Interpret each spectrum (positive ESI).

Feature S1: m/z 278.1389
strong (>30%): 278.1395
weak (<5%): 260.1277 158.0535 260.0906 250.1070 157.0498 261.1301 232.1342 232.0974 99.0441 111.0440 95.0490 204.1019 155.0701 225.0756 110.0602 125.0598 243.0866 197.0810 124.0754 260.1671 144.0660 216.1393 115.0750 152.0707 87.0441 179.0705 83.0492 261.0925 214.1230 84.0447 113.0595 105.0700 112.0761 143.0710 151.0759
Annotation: The ion is C15H20NO4+. It comes off at 1.4 min.
Fragment ions: 83.0492: C5H7O+; 84.0447: C4H6NO+; 87.0441: C4H7O2+; 95.0490: C6H7O+; 99.0441: C5H7O2+; 105.0700: C8H9+; 110.0602: C6H8NO+; 111.0440: C6H7O2+; 112.0761: C6H10NO+; 113.0595: C6H9O2+; 115.0750: C6H11O2+; 124.0754: C7H10NO+; 125.0598: C7H9O2+; 143.0710: C7H11O3+; 144.0660: C6H10NO3+; 151.0759: C9H11O2+; 152.0707: C8H10NO2+; 155.0701: C8H11O3+; 157.0498: C7H9O4+; 179.0705: C10H11O3+; 197.0810: C10H13O4+; 204.1019: C12H14NO2+; 214.1230: C14H16NO+; 216.1393: C14H18NO+; 232.0974: C13H14NO3+; 232.1342: C14H18NO2+; 250.1070: C13H16NO4+; 260.1277: C15H18NO3+; 278.1395: C15H20NO4+ (precursor)

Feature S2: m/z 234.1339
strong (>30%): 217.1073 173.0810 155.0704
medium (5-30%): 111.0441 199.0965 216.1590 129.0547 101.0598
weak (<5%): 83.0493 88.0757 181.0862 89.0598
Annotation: The ion is C10H20NO5+. It comes off at 1.4 min.
Fragment ions: 83.0493: C5H7O+; 101.0598: C5H9O2+; 111.0441: C6H7O2+; 129.0547: C6H9O3+; 155.0704: C8H11O3+; 173.0810: C8H13O4+; 199.0965: C10H15O4+; 217.1073: C10H17O5+

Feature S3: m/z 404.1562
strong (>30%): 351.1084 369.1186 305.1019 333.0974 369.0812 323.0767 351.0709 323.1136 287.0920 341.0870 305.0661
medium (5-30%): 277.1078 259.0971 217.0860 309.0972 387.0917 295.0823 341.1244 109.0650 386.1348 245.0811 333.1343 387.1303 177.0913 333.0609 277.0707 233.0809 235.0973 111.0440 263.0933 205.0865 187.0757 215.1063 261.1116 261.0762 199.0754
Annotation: Likely formula C17H22O10 ([M+NH4]+, ion C17H26NO10+). It comes off at 1.4 min.
Fragment ions: 109.0650: C7H9O+; 111.0440: C6H7O2+; 177.0913: C11H13O2+; 187.0757: C12H11O2+; 199.0754: C13H11O2+; 205.0865: C12H13O3+; 215.1063: C14H15O2+; 217.0860: C13H13O3+; 235.0973: C13H15O4+; 245.0811: C14H13O4+; 259.0971: C15H15O4+; 261.0762: C14H13O5+; 261.1116: C15H17O4+; 277.0707: C14H13O6+; 277.1078: C15H17O5+; 287.0920: C16H15O5+; 295.0823: C14H15O7+; 305.0661: C15H13O7+; 305.1019: C16H17O6+; 309.0972: C15H17O7+; 323.0767: C15H15O8+; 323.1136: C16H19O7+; 333.0974: C17H17O7+; 341.0870: C15H17O9+; 341.1244: C16H21O8+; 351.1084: C17H19O8+; 369.1186: C17H21O9+

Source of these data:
Source given for the study: environmental samples
Acquired on: Q Exactive
Study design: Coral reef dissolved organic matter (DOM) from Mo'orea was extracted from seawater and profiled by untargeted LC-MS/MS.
Method: Q Exactive LC-MS/MS, PPL extract
Material: seawater DOM (PPL extract)
Setting: coral reef, Mo'orea
Dataset: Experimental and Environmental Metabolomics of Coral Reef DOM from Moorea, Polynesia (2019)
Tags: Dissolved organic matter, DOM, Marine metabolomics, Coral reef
